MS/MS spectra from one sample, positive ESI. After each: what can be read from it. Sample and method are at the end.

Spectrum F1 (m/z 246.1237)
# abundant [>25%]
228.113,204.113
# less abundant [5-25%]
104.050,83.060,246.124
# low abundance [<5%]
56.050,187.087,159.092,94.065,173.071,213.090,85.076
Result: Level 2: 4-Acetamidoantipyrine | C13H15N3O2 | [M+H]+ | CC(=O)Nc1c(C)n(C)n(-c2ccccc2)c1=O. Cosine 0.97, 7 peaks. tR 10.8 min.
Peak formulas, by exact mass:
- 246.124 C13H16N3O2+ precursor
- 228.113 C13H14N3O+ (loss of H2O)
- 204.113 C11H14N3O+ (loss of C2H2O)
- 187.087 C11H11N2O+ from *c1c(C)n(C)n(-c2ccccc2)c1=O
- 173.071 C10H9N2O+ (loss of C3H7NO)
- 159.092 C10H11N2+ (loss of C3H5NO2)
- 104.050 C7H6N+
- 94.065 C6H8N+
- 83.060 C4H7N2+
- 56.050 C3H6N+

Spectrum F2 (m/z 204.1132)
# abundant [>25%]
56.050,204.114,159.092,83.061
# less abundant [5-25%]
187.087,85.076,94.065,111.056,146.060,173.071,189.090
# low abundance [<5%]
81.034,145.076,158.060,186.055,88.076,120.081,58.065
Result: [M+H]+ of 4-Aminoantipyrine (C11H13N3O); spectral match. Cc1c(N)c(=O)n(-c2ccccc2)n1C. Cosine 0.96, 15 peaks. Co-elutes with F1, which gives this ion as a fragment: possibly formed in the source. tR 10.8 min.
Peak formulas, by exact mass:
- 204.114 C11H14N3O+ precursor
- 187.087 C11H11N2O+ (loss of NH3)
- 173.071 C10H9N2O+ (loss of CH5N)
- 159.092 C10H11N2+ (loss of CH3NO)
- 158.060 C10H8NO+ (loss of CH6N2)
- 146.060 C9H8NO+ (loss of C2H6N2)
- 145.076 C9H9N2+ (loss of C2H5NO)
- 111.056 C5H7N2O+ (loss of C6H7N)
- 94.065 C6H8N+
- 85.076 C4H9N2+
- 83.061 C4H7N2+
- 58.065 C3H8N+
- 56.050 C3H6N+

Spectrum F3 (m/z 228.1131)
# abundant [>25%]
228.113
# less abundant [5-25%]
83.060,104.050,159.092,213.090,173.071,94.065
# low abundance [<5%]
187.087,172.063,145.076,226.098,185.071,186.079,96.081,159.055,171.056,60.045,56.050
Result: The ion is C13H14N3O+. tR 10.8 min.
Peak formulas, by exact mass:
- 228.113 C13H14N3O+ precursor
- 213.090 C12H11N3O+•
- 187.087 C11H11N2O+ (loss of C2H3N)
- 186.079 C11H10N2O+•
- 185.071 C11H9N2O+ (loss of C2H5N)
- 173.071 C10H9N2O+ (loss of C3H5N)
- 172.063 C10H8N2O+•
- 171.056 C10H7N2O+ (loss of C3H7N)
- 159.092 C10H11N2+ (loss of C3H3NO)
- 159.055 C9H7N2O+ (loss of C4H7N)
- 145.076 C9H9N2+ (loss of C4H5NO)
- 104.050 C7H6N+
- 96.081 C6H10N+
- 94.065 C6H8N+
- 83.060 C4H7N2+
- 60.045 C2H6NO+
- 56.050 C3H6N+

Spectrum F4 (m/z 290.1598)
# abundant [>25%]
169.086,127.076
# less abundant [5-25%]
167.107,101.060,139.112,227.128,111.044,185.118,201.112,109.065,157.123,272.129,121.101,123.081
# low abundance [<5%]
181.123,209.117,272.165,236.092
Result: C13H24NO6+; most likely C13H20O6 as [M+NH4]+. No structure assigned. tR 10.8 min.
Possible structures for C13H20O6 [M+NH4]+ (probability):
- 6,8-dioxotridecanedioic acid, O=C(O)CCCCC(=O)CC(=O)CCCCC(=O)O 0.05
- CCC1CC(=O)OC(C)CC(=O)OC(C)CC(=O)O1 0.03
- CC(C)(CC(=O)CC(=O)CC(C)(C)C(=O)O)C(=O)O (in silico) 0.03
- other 0.89
Peak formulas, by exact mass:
- 227.128 C12H19O4+ (loss of CH5NO2)
- 209.117 C12H17O3+ (loss of CH7NO3)
- 201.112 C10H17O4+ (loss of C3H7NO2)
- 185.118 C10H17O3+
- 181.123 C11H17O2+
- 169.086 C9H13O3+
- 167.107 C10H15O2+
- 157.123 C9H17O2+
- 139.112 C9H15O+
- 127.076 C7H11O2+
- 123.081 C8H11O+
- 121.101 C9H13+
- 111.044 C6H7O2+
- 109.065 C7H9O+
- 101.060 C5H9O2+

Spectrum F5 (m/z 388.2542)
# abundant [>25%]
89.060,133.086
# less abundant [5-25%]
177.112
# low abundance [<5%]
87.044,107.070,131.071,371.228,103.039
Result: [M+NH4]+ of C16H34O9: Octaethylene glycol, OCCOCCOCCOCCOCCOCCOCCOCCO, or an isomer much like it. tR 10.9 min.
Possible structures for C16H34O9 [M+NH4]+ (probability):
- Octaethylene glycol, OCCOCCOCCOCCOCCOCCOCCOCCO 0.46
- other 0.54
Peak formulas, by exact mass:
- 177.112 C8H17O4+
- 133.086 C6H13O3+
- 89.060 C4H9O2+

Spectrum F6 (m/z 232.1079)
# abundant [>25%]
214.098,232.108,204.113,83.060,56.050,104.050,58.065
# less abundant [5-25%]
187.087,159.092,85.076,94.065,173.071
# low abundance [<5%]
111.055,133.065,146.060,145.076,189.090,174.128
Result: C12H13N3O2, seen as [M+H]+. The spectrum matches 4-Formylaminoantipyrine, Cc1c(NC=O)c(=O)n(-c2ccccc2)n1C (MSI level 2). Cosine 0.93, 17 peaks. tR 10.7 min.
Peak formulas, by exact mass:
- 232.108 C12H14N3O2+ precursor
- 214.098 C12H12N3O+ (loss of H2O)
- 204.113 C11H14N3O+ (loss of CO)
- 187.087 C11H11N2O+ (loss of CH3NO)
- 173.071 C10H9N2O+ (loss of C2H5NO)
- 159.092 C10H11N2+ (loss of C2H3NO2)
- 146.060 C9H8NO+ (loss of C3H6N2O)
- 145.076 C9H9N2+ (loss of C3H5NO2)
- 111.055 C5H7N2O+
- 104.050 C7H6N+
- 94.065 C6H8N+
- 85.076 C4H9N2+
- 83.060 C4H7N2+
- 58.065 C3H8N+
- 56.050 C3H6N+

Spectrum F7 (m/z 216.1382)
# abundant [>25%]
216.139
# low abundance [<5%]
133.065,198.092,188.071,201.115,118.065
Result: The ion is C14H18NO+. tR 10.9 min.
Peak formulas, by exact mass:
- 216.139 C14H18NO+ precursor
- 201.115 C13H15NO+•
- 133.065 C9H9O+ (loss of C5H9N)
- 118.065 C8H8N+ (loss of C6H10O)

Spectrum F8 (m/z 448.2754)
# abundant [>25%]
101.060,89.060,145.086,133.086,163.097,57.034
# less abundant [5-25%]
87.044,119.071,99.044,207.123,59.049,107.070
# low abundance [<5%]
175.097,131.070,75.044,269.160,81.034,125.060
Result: C18H42NO11+; most likely C18H38O11 as [M+NH4]+. No structure assigned. tR 11.0 min.
Peak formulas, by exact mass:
- 269.160 C11H25O7+
- 207.123 C9H19O5+
- 175.097 C8H15O4+
- 163.097 C7H15O4+
- 145.086 C7H13O3+
- 133.086 C6H13O3+
- 131.070 C6H11O3+
- 119.071 C5H11O3+
- 107.070 C4H11O3+
- 101.060 C5H9O2+
- 99.044 C5H7O2+
- 89.060 C4H9O2+
- 87.044 C4H7O2+
- 75.044 C3H7O2+
- 59.049 C3H7O+
- 57.034 C3H5O+

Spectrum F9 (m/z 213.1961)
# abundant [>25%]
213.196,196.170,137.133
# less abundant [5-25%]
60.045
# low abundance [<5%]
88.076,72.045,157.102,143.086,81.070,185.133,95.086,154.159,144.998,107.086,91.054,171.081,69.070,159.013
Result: The ion is C12H25N2O+. tR 10.7 min.
Peak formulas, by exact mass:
- 213.196 C12H25N2O+ precursor
- 196.170 C12H22NO+ (loss of NH3)
- 137.133 C10H17+ (loss of C2H8N2O)
- 88.076 C4H10NO+
- 81.070 C6H9+
- 72.045 C3H6NO+
- 60.045 C2H6NO+

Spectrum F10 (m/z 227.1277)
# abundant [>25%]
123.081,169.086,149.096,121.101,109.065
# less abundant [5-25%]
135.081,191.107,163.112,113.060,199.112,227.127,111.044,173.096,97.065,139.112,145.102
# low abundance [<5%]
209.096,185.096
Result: The ion is C12H19O4+. tR 10.7 min.
Peak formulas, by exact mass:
- 227.127 C12H19O4+ precursor
- 191.107 C12H15O2+ (loss of 2 H2O)
- 173.096 C12H13O+ (loss of 3 H2O)
- 169.086 C9H13O3+ (loss of C3H6O)
- 163.112 C11H15O+ (loss of CH2O2 + H2O)
- 149.096 C10H13O+ (loss of C2H6O3)
- 145.102 C11H13+ (loss of CH6O4)
- 139.112 C9H15O+ (loss of C3H4O3)
- 135.081 C9H11O+ (loss of C3H8O3)
- 123.081 C8H11O+
- 121.101 C9H13+
- 113.060 C6H9O2+
- 111.044 C6H7O2+
- 109.065 C7H9O+
- 97.065 C6H9O+

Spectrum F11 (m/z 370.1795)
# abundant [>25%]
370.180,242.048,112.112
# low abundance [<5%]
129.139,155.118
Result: C17H27N3O4S, seen as [M+H]+; assigned to Amisulpride, CCN1CCCC1CNC(=O)c1cc(S(=O)(=O)CC)c(N)cc1OC. Class: Benzene and substituted derivatives. tR 10.6 min.
Possible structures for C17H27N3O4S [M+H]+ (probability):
- Amisulpride, CCN1CCCC1CNC(=O)c1cc(S(=O)(=O)CC)c(N)cc1OC 0.97
- other 0.03
Peak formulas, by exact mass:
- 370.180 C17H28N3O4S+ precursor
- 242.048 C10H12NO4S+ from *C(=O)c1cc(S(=O)(=O)CC)c(N)cc1OC
- 112.112 C7H14N+ from *CC1CCCN1CC

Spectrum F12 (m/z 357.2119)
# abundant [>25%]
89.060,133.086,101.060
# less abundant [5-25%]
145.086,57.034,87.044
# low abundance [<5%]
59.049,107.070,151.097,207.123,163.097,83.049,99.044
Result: C15H33O9+; most likely C15H32O9 as [M+H]+. No structure assigned. tR 10.9 min.
Possible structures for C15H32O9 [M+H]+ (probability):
- 1,3-bis[2-[2-(2-hydroxyethoxy)ethoxy]ethoxy]propan-2-ol, OCCOCCOCCOCC(O)COCCOCCOCCO 0.10
- OCCOCCOCCOCCOCC(O)COCCOCCO (in silico) 0.07
- other 0.83
Peak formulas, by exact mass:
- 145.086 C7H13O3+
- 133.086 C6H13O3+
- 101.060 C5H9O2+
- 89.060 C4H9O2+
- 87.044 C4H7O2+
- 57.034 C3H5O+

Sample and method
Mass spectrometer: Q Exactive HF
Sample: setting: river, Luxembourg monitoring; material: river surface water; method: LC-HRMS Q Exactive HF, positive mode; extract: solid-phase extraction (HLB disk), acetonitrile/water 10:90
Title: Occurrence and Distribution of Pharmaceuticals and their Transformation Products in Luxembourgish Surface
